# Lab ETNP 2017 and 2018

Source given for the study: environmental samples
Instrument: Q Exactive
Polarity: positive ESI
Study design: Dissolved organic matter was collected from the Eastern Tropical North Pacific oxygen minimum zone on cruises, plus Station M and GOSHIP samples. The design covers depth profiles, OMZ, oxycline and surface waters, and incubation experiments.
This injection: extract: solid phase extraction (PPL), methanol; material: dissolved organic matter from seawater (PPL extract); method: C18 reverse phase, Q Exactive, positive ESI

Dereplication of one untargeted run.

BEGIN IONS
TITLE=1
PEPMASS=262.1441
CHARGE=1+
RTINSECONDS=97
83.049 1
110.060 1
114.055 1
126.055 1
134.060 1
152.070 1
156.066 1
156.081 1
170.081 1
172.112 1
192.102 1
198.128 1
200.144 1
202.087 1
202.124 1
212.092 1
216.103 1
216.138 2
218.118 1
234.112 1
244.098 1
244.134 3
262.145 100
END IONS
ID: The ion is C15H20NO3+.
Assigned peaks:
- 83.049 C5H7O+
- 110.060 C6H8NO+
- 114.055 C5H8NO2+
- 126.055 C6H8NO2+
- 134.060 C8H8NO+
- 152.070 C8H10NO2+
- 156.066 C7H10NO3+
- 156.081 C11H10N+
- 170.081 C8H12NO3+ loss of C7H8
- 172.112 C12H14N+ loss of C3H6O3
- 192.102 C11H14NO2+ loss of C4H6O
- 198.128 C14H16N+ loss of CH2O2 + H2O
- 200.144 C14H18N+ loss of CH2O3
- 202.087 C12H12NO2+ loss of C3H8O
- 202.124 C13H16NO+ loss of C2H4O2
- 216.103 C13H14NO2+ loss of C2H6O
- 216.138 C14H18NO+ loss of CH2O2
- 218.118 C13H16NO2+ loss of C2H4O
- 244.134 C15H18NO2+ loss of H2O
- 262.145 C15H20NO3+ (precursor)

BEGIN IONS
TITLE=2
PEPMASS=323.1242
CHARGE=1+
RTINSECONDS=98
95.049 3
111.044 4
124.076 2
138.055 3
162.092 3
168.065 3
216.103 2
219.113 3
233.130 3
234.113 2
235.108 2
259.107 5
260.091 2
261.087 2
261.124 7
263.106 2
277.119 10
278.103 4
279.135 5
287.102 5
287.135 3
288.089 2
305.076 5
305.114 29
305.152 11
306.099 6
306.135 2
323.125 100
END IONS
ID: The ion is C15H19N2O6+.
Assigned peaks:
- 95.049 C6H7O+
- 111.044 C6H7O2+
- 124.076 C7H10NO+
- 138.055 C7H8NO2+
- 162.092 C10H12NO+
- 168.065 C8H10NO3+
- 216.103 C13H14NO2+
- 219.113 C12H15N2O2+
- 234.113 C13H16NO3+ loss of C2H3NO3
- 235.108 C12H15N2O3+ loss of C3H4O3
- 261.087 C13H13N2O4+ loss of C2H6O2
- 261.124 C14H17N2O3+ loss of CH2O3
- 277.119 C14H17N2O4+ loss of CH2O2
- 278.103 C14H16NO5+ loss of CH3NO
- 279.135 C14H19N2O4+ loss of CO2
- 305.114 C15H17N2O5+ loss of H2O
- 323.125 C15H19N2O6+ (precursor)

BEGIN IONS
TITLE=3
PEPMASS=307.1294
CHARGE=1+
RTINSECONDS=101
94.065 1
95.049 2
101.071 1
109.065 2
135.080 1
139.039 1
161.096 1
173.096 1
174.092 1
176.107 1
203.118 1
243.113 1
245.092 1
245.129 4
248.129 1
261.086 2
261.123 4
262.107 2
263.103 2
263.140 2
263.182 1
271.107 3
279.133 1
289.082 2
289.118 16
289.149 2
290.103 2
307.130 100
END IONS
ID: The ion is C15H19N2O5+.
Assigned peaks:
- 94.065 C6H8N+
- 95.049 C6H7O+
- 101.071 C4H9N2O+
- 109.065 C7H9O+
- 135.080 C9H11O+
- 139.039 C7H7O3+
- 161.096 C11H13O+
- 173.096 C12H13O+
- 174.092 C11H12NO+
- 176.107 C11H14NO+
- 203.118 C12H15N2O+
- 243.113 C14H15N2O2+ loss of CH2O2 + H2O
- 245.092 C13H13N2O3+ loss of C2H6O2
- 245.129 C14H17N2O2+ loss of CH2O3
- 248.129 C14H18NO3+ loss of CHNO2
- 261.086 C13H13N2O4+ loss of C2H6O
- 261.123 C14H17N2O3+ loss of CH2O2
- 262.107 C14H16NO4+ loss of CH3NO
- 263.103 C13H15N2O4+ loss of C2H4O
- 263.140 C14H19N2O3+ loss of CO2
- 279.133 C14H19N2O4+ loss of CO
- 289.118 C15H17N2O4+ loss of H2O
- 290.103 C15H16NO5+ loss of NH3
- 307.130 C15H19N2O5+ (precursor)

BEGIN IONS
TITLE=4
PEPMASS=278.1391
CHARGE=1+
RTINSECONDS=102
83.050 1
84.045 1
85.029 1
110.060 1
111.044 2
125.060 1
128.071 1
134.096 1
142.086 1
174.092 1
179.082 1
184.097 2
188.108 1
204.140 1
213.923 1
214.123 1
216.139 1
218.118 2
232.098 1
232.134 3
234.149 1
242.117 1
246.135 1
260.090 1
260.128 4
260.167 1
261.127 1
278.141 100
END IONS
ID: C15H20NO4+; most likely C15H19NO4 as [M+H]+. No structure assigned.
Assigned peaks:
- 83.050 C5H7O+
- 84.045 C4H6NO+
- 85.029 C4H5O2+
- 110.060 C6H8NO+
- 111.044 C6H7O2+
- 125.060 C7H9O2+
- 128.071 C6H10NO2+
- 134.096 C9H12N+
- 142.086 C7H12NO2+
- 174.092 C11H12NO+
- 184.097 C9H14NO3+ loss of C6H6O
- 188.108 C12H14NO+ loss of C3H6O3
- 214.123 C14H16NO+ loss of CH2O2 + H2O
- 216.139 C14H18NO+ loss of CH2O3
- 218.118 C13H16NO2+ loss of C2H4O2
- 232.134 C14H18NO2+ loss of CH2O2
- 234.149 C14H20NO2+ loss of CO2
- 242.117 C15H16NO2+ loss of 2 H2O
- 260.128 C15H18NO3+ loss of H2O
- 278.141 C15H20NO4+ (precursor)

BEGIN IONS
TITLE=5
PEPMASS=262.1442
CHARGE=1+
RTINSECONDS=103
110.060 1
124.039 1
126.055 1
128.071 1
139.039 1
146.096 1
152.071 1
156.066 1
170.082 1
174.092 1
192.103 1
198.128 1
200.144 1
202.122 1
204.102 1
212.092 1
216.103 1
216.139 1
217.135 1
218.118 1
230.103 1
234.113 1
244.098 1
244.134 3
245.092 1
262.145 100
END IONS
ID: The ion is C15H20NO3+.
Assigned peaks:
- 110.060 C6H8NO+
- 124.039 C6H6NO2+
- 126.055 C6H8NO2+
- 128.071 C6H10NO2+
- 139.039 C7H7O3+
- 146.096 C10H12N+
- 152.071 C8H10NO2+
- 156.066 C7H10NO3+
- 170.082 C8H12NO3+ loss of C7H8
- 174.092 C11H12NO+ loss of C4H8O2
- 192.103 C11H14NO2+ loss of C4H6O
- 198.128 C14H16N+ loss of CH2O2 + H2O
- 200.144 C14H18N+ loss of CH2O3
- 202.122 C13H16NO+ loss of C2H4O2
- 204.102 C12H14NO2+ loss of C3H6O
- 216.103 C13H14NO2+ loss of C2H6O
- 216.139 C14H18NO+ loss of CH2O2
- 218.118 C13H16NO2+ loss of C2H4O
- 234.113 C13H16NO3+ loss of C2H4
- 244.134 C15H18NO2+ loss of H2O
- 262.145 C15H20NO3+ (precursor)

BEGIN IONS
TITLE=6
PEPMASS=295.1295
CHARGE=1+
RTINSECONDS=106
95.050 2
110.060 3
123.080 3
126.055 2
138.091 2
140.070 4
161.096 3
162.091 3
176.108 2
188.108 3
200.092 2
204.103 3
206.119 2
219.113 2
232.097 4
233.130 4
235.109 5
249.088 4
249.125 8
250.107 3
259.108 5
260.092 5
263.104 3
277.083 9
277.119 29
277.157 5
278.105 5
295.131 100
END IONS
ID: The ion is C14H19N2O5+.
Assigned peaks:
- 95.050 C6H7O+
- 110.060 C6H8NO+
- 126.055 C6H8NO2+
- 138.091 C8H12NO+
- 140.070 C7H10NO2+
- 161.096 C11H13O+
- 162.091 C10H12NO+
- 176.108 C11H14NO+
- 188.108 C12H14NO+
- 200.092 C9H14NO4+ loss of C5H5NO
- 206.119 C12H16NO2+ loss of C2H3NO3
- 219.113 C12H15N2O2+ loss of C2H4O3
- 232.097 C13H14NO3+ loss of CH5NO2
- 250.107 C13H16NO4+ loss of CH3NO
- 259.108 C14H15N2O3+ loss of 2 H2O
- 260.092 C14H14NO4+ loss of H2O + NH3
- 263.104 C13H15N2O4+ loss of CH4O
- 277.119 C14H17N2O4+ loss of H2O
- 295.131 C14H19N2O5+ (precursor)

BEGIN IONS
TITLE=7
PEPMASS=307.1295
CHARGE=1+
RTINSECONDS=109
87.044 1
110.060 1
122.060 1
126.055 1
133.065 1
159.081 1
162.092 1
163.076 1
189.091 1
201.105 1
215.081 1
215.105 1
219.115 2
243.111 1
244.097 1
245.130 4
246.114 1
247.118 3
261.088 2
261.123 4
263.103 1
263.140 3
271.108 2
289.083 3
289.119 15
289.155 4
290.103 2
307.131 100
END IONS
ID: The ion is C15H19N2O5+.
Assigned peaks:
- 87.044 C4H7O2+
- 110.060 C6H8NO+
- 122.060 C7H8NO+
- 126.055 C6H8NO2+
- 133.065 C9H9O+
- 159.081 C11H11O+
- 162.092 C10H12NO+
- 163.076 C10H11O2+
- 189.091 C12H13O2+
- 215.081 C12H11N2O2+ loss of C3H8O3
- 244.097 C14H14NO3+ loss of CH5NO2
- 246.114 C14H16NO3+ loss of CH3NO2
- 261.088 C13H13N2O4+ loss of C2H6O
- 261.123 C14H17N2O3+ loss of CH2O2
- 263.103 C13H15N2O4+ loss of C2H4O
- 263.140 C14H19N2O3+ loss of CO2
- 271.108 C15H15N2O3+ loss of 2 H2O
- 289.119 C15H17N2O4+ loss of H2O
- 290.103 C15H16NO5+ loss of NH3
- 307.131 C15H19N2O5+ (precursor)

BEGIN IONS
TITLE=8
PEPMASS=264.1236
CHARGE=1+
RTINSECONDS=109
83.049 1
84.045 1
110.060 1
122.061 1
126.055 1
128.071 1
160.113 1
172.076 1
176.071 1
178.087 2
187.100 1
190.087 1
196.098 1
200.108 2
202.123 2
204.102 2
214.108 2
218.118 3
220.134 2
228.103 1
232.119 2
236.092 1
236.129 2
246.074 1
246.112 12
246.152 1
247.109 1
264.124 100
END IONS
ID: The ion is C14H18NO4+.
Assigned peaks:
- 83.049 C5H7O+
- 84.045 C4H6NO+
- 110.060 C6H8NO+
- 122.061 C7H8NO+
- 126.055 C6H8NO2+
- 128.071 C6H10NO2+
- 160.113 C11H14N+
- 172.076 C11H10NO+ loss of C3H8O3
- 176.071 C10H10NO2+ loss of C4H8O2
- 178.087 C10H12NO2+ loss of C4H6O2
- 190.087 C11H12NO2+ loss of C3H6O2
- 196.098 C10H14NO3+ loss of C4H4O
- 200.108 C13H14NO+ loss of CH2O2 + H2O
- 202.123 C13H16NO+ loss of CH2O3
- 204.102 C12H14NO2+ loss of C2H4O2
- 214.108 C10H16NO4+ loss of C4H2
- 218.118 C13H16NO2+ loss of CH2O2
- 220.134 C13H18NO2+ loss of CO2
- 228.103 C14H14NO2+ loss of 2 H2O
- 236.092 C12H14NO4+ loss of C2H4
- 236.129 C13H18NO3+ loss of CO
- 246.112 C14H16NO3+ loss of H2O
- 264.124 C14H18NO4+ (precursor)
